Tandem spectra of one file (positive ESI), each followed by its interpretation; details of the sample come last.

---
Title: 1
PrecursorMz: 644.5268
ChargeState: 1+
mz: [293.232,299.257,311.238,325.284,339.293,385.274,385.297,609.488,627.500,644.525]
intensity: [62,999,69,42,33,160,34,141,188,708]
assignment: ["C15H33O5+","C18H35O3+","C22H31O+",null,null,"C25H37O3+",null,"C40H65O4+ (H2O + NH3 lost)","C40H67O5+ (NH3 lost)","C40H70NO5+ precursor"]
-> Level 3: DG 15:0_22:6 | C40H66O5 | [M+NH4]+. tR 7.1 min.

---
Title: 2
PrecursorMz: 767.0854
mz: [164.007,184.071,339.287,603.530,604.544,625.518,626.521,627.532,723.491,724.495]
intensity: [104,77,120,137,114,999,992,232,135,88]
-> No confident match or formula. tR 7.1 min.

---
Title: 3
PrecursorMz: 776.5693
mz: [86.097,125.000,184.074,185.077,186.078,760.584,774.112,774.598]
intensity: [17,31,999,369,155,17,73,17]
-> No confident match or formula. tR 7.1 min.

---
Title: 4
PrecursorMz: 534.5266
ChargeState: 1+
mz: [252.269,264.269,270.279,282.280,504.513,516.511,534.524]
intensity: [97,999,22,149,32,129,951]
assignment: ["C17H34N+","C18H34N+",null,"C18H36NO+",null,null,"C35H68NO2+ precursor"]
-> Composition C35H68NO2+; not identified further. Likely class: Sphingolipids. (p = 1.00). tR 7.2 min.

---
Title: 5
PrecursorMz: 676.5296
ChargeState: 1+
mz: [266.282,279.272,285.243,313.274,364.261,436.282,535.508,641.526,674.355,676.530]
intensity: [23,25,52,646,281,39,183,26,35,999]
assignment: [null,null,"C17H33O3+","C19H37O3+","C18H39NO4P+",null,null,null,null,"C37H75NO7P+ precursor"]
-> Tentative: PE O-32:1 (C37H74NO7P, [M+H]+). tR 7.2 min.

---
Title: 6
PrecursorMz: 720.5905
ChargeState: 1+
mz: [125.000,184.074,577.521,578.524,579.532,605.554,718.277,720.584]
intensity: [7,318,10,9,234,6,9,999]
assignment: [null,"C5H15NO4P+",null,null,null,null,null,"C40H83NO7P+ precursor"]
-> Lipid: PC O-32:0 (C40H82NO7P, [M+H]+). tR 7.2 min.

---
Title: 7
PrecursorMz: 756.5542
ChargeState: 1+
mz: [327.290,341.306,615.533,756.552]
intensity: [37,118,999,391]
assignment: [null,"C21H41O3+","C40H71O4+ (C2H8NO4P lost)","C42H79NO8P+ precursor"]
-> Composition C42H79NO8P+; not identified further. (p = 1.00). tR 7.2 min.

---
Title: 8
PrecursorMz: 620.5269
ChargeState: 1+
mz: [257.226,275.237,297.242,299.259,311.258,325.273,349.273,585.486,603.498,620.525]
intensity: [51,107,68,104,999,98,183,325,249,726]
assignment: ["C19H29+","C19H31O+","C18H33O3+","C18H35O3+","C19H35O3+","C20H37O3+","C22H37O3+","C38H65O4+ (H2O + NH3 lost)","C38H67O5+ (NH3 lost)","C38H70NO5+ precursor"]
-> Fragments are those of a diacylglycerol. Mass fits DG 16:1_19:3, C38H66O5, as [M+NH4]+. tR 7.2 min.

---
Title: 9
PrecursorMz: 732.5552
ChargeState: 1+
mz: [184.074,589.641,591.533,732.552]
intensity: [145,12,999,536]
assignment: ["C5H15NO4P+",null,"C38H71O4+ (C2H8NO4P lost)","C40H79NO8P+ precursor"]
-> Composition C40H79NO8P+; not identified further. (p = 0.94). tR 7.3 min.

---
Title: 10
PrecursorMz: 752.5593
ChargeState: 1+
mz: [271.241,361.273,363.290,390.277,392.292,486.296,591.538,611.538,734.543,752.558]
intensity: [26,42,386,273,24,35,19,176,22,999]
assignment: [null,"C23H37O3+","C23H39O3+","C20H41NO4P+","C20H43NO4P+","C25H45NO6P+","C38H71O4+ (C5H8NO3P lost)","C41H71O3+ (C2H8NO4P lost)",null,"C43H79NO7P+ precursor"]
-> Ion C43H79NO7P+, likely [M+H]+ of C43H78NO7P; structure open. (p = 0.98). tR 7.3 min.

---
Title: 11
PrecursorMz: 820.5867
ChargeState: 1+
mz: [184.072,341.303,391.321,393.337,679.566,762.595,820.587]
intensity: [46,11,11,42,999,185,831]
assignment: [null,null,null,"C25H45O3+",null,null,"C47H83NO8P+ precursor"]
-> Level 3: PE 42:6 | C47H82NO8P | [M+H]+. Only the total of carbons and double bonds is known. tR 7.3 min.

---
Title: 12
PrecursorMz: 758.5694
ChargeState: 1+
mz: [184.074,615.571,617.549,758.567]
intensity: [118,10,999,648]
assignment: ["C5H15NO4P+",null,"C40H73O4+ (C2H8NO4P lost)","C42H81NO8P+ precursor"]
-> Composition C42H81NO8P+; not identified further. Likely class: Glycerophospholipids. (p = 0.95). tR 7.3 min.

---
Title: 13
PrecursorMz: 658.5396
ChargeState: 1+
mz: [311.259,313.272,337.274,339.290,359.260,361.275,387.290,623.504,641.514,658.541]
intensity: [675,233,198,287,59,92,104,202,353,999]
assignment: ["C19H35O3+",null,"C21H37O3+","C21H39O3+","C23H35O3+","C23H37O3+","C25H39O3+","C41H67O4+ (H2O + NH3 lost)","C41H69O5+ (NH3 lost)","C41H72NO5+ precursor"]
-> Level 3: DG 38:6 | C41H68O5 | [M+NH4]+. tR 7.4 min.

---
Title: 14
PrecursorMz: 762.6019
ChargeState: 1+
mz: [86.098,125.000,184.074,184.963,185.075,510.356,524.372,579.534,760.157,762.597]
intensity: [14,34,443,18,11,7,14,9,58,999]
assignment: [null,"C2H6O4P+","C5H15NO4P+",null,null,null,null,null,null,"C42H85NO8P+ precursor"]
-> Lipid: PC 34:0 (C42H84NO8P, [M+H]+). tR 7.4 min.

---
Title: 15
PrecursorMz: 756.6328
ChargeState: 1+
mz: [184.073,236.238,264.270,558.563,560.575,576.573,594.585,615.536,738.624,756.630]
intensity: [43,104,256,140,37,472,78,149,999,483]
assignment: [null,"C16H30N+","C18H34N+","C38H72NO+ (C6H14O7 lost)",null,"C38H74NO2+ (C6H12O6 lost)","C38H76NO3+ (C6H10O5 lost)",null,"C44H84NO7+ (H2O lost)","C44H86NO8+ precursor"]
-> Ion C44H86NO8+, likely [M+H]+ of C44H85NO8; structure open. Likely class: Sphingolipids. (p = 0.98). tR 7.4 min.

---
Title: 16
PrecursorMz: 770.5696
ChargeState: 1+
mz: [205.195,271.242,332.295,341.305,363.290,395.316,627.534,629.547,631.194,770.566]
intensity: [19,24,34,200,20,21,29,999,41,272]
assignment: [null,null,null,"C21H41O3+",null,null,null,null,null,"C43H81NO8P+ precursor"]
-> phosphatidylethanolamine; PE 38:3; C43H80NO8P; [M+H]+. tR 7.5 min.

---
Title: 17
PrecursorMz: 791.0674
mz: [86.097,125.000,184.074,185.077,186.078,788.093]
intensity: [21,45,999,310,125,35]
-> Unassigned. tR 7.5 min.

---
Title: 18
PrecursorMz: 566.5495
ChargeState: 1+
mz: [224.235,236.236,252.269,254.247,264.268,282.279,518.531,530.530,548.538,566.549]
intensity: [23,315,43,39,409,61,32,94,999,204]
assignment: [null,null,"C17H34N+",null,"C18H34N+","C18H36NO+",null,"C36H68NO+ (2 H2O lost)","C36H70NO2+ (H2O lost)","C36H72NO3+ precursor"]
-> [M+H]+ of Cer 36:1;O2, C36H71NO3 (rule-based lipid annotation). tR 7.5 min.

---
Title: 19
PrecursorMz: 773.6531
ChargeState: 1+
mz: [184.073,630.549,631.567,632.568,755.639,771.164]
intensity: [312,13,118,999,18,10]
assignment: ["C5H15NO4P+",null,null,null,null,null]
-> [M+H]+ of SM 39:1;O2, C44H89N2O6P. (p = 0.96). tR 7.6 min.

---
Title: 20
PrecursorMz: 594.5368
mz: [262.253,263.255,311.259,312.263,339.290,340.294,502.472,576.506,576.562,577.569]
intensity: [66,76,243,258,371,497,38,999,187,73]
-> No confident match or formula. tR 7.6 min.

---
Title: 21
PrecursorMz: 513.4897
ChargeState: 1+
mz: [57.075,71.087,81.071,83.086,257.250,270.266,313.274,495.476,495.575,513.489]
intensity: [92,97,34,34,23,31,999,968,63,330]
assignment: [null,null,null,null,null,null,"C19H37O3+","C32H63O3+ (H2O lost)",null,"C32H65O4+ precursor"]
-> Composition C32H65O4+; not identified further. (p = 1.00). tR 7.7 min.

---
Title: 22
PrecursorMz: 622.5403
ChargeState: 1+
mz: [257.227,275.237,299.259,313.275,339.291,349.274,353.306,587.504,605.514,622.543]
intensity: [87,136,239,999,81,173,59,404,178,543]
assignment: ["C19H29+","C19H31O+","C18H35O3+","C19H37O3+","C21H39O3+","C22H37O3+","C22H41O3+","C38H67O4+ (H2O + NH3 lost)","C38H69O5+ (NH3 lost)",null]
-> DG 16:0_19:3, C38H68O5, [M+NH4]+; diacylglycerol by its class-specific fragments. tR 7.7 min.

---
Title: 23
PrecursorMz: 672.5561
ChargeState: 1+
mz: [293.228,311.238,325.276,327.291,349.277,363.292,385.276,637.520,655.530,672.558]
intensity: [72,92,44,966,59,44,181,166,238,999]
assignment: ["C22H29+","C22H31O+","C20H37O3+","C20H39O3+","C22H37O3+","C23H39O3+","C25H37O3+","C42H69O4+ (H2O + NH3 lost)","C42H71O5+ (NH3 lost)","C42H74NO5+ precursor"]
-> [M+NH4]+ of DG 17:0_22:6, C42H70O5 (rule-based lipid annotation). tR 7.7 min.

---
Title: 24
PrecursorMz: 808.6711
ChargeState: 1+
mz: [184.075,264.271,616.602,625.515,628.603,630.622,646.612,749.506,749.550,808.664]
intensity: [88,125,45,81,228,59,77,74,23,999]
assignment: [null,"C18H34N+","C41H78NO2+ (C7H12O6 lost)",null,"C42H78NO2+ (C6H12O6 lost)","C42H80NO2+ (C6H10O6 lost)","C42H80NO3+ (C6H10O5 lost)",null,null,"C48H90NO8+ precursor"]
-> Fragments are those of a hexosylceramide. Mass fits HexCer 18:1;O2/24:2, C48H89NO8, as [M+H]+. tR 7.8 min.

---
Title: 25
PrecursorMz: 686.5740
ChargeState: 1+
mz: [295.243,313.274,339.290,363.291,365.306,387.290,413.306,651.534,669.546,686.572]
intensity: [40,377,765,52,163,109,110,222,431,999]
assignment: ["C22H31+","C19H37O3+","C21H39O3+","C23H39O3+","C23H41O3+","C25H39O3+","C27H41O3+","C43H71O4+ (H2O + NH3 lost)","C43H73O5+ (NH3 lost)","C43H76NO5+ precursor"]
-> DG 40:6, C43H72O5, [M+NH4]+; diacylglycerol by its class-specific fragments. tR 7.8 min.

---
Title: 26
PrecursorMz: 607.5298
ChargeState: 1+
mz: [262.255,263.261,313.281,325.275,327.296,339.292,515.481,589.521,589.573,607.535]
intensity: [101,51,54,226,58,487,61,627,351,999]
assignment: [null,null,null,"C20H37O3+",null,"C21H39O3+","C35H63O2+ (C3H8O3 lost)","C38H69O4+ (H2O lost)",null,"C38H71O5+ precursor"]
-> Ion C38H71O5+, likely [M+H]+ of C38H70O5; structure open. Likely class: Glycerolipids. (p = 0.99). tR 7.9 min.

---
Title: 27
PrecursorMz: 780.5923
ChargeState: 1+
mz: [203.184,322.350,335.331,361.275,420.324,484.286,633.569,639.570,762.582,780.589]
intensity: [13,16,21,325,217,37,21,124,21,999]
assignment: [null,"C22H44N+","C23H43O+","C23H37O3+","C22H47NO4P+","C25H43NO6P+",null,"C43H75O3+ (C2H8NO4P lost)","C45H81NO6P+ (H2O lost)","C45H83NO7P+ precursor"]
-> Ion C45H83NO7P+, likely [M+H]+ of C45H82NO7P; structure open. Likely class: Glycerophospholipids. (p = 1.00). tR 7.9 min.

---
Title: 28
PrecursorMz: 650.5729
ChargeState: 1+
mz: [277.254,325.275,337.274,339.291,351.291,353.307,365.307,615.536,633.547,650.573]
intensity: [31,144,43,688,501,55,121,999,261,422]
assignment: [null,"C20H37O3+","C21H37O3+","C21H39O3+","C22H39O3+","C22H41O3+","C23H41O3+","C40H71O4+ (H2O + NH3 lost)","C40H73O5+ (NH3 lost)","C40H76NO5+ precursor"]
-> Lipid: DG 18:1_19:2 (C40H72O5, [M+NH4]+). Double-bond positions are not determined. tR 8.0 min.

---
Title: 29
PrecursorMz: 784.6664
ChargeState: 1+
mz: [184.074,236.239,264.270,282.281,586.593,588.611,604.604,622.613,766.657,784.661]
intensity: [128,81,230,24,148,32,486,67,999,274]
assignment: ["C9H12O4+•","C16H30N+","C18H34N+",null,"C40H76NO+ (C6H14O7 lost)",null,"C40H78NO2+ (C6H12O6 lost)","C40H80NO3+ (C6H10O5 lost)","C46H88NO7+ (H2O lost)","C46H90NO8+ precursor"]
-> Ion C46H90NO8+, likely [M+H]+ of C46H89NO8; structure open. Likely class: Sphingolipids. (p = 1.00). tR 8.0 min.

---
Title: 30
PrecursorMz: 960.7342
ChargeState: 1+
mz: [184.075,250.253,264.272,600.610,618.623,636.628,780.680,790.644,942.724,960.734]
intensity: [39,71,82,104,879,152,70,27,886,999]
assignment: [null,"C17H32N+",null,"C41H78NO+","C41H80NO2+","C41H82NO3+",null,null,"C53H100NO12+ (H2O lost)","C53H102NO13+ precursor"]
-> Ion C53H102NO13+, likely [M+H]+ of C53H101NO13; structure open. (p = 1.00). tR 8.0 min.

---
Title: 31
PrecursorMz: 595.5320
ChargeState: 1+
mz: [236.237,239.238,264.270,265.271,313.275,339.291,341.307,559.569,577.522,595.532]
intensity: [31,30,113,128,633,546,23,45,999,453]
assignment: [null,null,null,null,"C19H37O3+","C21H39O3+",null,null,"C37H69O4+ (H2O lost)","C37H71O5+ precursor"]
-> Best ion formula, uncertain: C37H71O5+. tR 8.0 min.

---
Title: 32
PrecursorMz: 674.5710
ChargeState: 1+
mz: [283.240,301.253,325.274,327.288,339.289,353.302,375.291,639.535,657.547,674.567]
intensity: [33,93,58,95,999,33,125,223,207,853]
assignment: [null,"C21H33O+","C20H37O3+",null,"C21H39O3+",null,"C24H39O3+","C42H71O4+ (H2O + NH3 lost)","C42H73O5+ (NH3 lost)","C42H76NO5+ precursor"]
-> Head-group and chain ions give diacylglycerol: DG 18:1_21:4, C42H72O5, [M+NH4]+. tR 8.0 min.

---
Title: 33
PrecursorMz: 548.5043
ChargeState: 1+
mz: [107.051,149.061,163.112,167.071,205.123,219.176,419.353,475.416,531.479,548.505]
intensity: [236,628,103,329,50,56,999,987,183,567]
assignment: ["C7H7O+","C9H9O2+","C11H15O+","C9H11O3+","C13H17O2+","C15H23O+","C27H47O3+ (C8H19N lost)","C31H55O3+ (C4H11N lost)","C35H63O3+ (NH3 lost)","C35H66NO3+ precursor"]
-> Composition C35H66NO3+; not identified further. Likely class: Fatty Acyls. (p = 1.00). tR 8.2 min.

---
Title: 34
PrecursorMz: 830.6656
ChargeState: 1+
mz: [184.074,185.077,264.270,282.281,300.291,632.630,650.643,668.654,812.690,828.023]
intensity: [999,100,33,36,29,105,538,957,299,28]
assignment: ["C5H15NO4P+",null,null,null,null,null,null,"C42H86NO4+ (C5H7O4P lost)",null,null]
-> phosphatidylcholine; PC 39:1; C47H92NO8P; [M+H]+. tR 8.2 min.

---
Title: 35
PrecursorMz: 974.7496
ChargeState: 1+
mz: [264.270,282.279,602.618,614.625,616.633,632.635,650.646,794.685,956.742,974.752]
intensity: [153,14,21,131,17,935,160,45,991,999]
assignment: ["C18H34N+",null,null,"C42H80NO+",null,"C42H82NO2+","C42H84NO3+","C48H92NO7+ (C6H12O6 lost)","C54H102NO12+ (H2O lost)","C54H104NO13+ precursor"]
-> Ion C54H104NO13+, likely [M+H]+ of C54H103NO13; structure open. Likely class: Sphingolipids. (p = 1.00). tR 8.2 min.

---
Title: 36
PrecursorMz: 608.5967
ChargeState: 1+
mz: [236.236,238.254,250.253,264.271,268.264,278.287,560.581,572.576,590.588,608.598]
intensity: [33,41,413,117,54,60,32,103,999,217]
assignment: [null,"C16H32N+","C17H32N+","C18H34N+","C17H34NO+","C19H36N+",null,"C39H74NO+ (2 H2O lost)","C39H76NO2+ (H2O lost)","C39H78NO3+ precursor"]
-> Ion C39H78NO3+, likely [M+H]+ of C39H77NO3; structure open. Likely class: Sphingolipids. (p = 0.99). tR 8.2 min.

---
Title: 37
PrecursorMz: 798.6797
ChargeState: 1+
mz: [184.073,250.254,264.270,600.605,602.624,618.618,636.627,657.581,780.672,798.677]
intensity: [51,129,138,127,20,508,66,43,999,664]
assignment: [null,"C17H32N+","C18H34N+",null,null,"C41H80NO2+ (C6H12O6 lost)","C41H82NO3+ (C6H10O5 lost)",null,"C47H90NO7+ (H2O lost)","C47H92NO8+ precursor"]
-> Formula only (level 4): C47H91NO8, [M+H]+. tR 8.2 min.

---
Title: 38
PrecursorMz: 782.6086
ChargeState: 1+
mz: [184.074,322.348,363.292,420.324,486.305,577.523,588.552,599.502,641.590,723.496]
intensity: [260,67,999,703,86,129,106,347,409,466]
assignment: ["C5H15NO4P+","C22H44N+","C23H39O3+","C22H47NO4P+",null,"C37H69O4+",null,"C39H67O4+ (C6H18NO3P lost)","C43H77O3+ (C2H8NO4P lost)",null]
-> Composition C45H85NO7P+; not identified further. Likely class: Glycerophospholipids. (p = 0.98). tR 8.3 min.

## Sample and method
Organism or sample type: Homo sapiens
Method: positive mode QTOF
Material: cultured liver cells
Strain: Huh-7
Data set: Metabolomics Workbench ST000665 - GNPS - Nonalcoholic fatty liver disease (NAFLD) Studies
Keywords: Metabolomics Workbench, ST000665, MS analysis
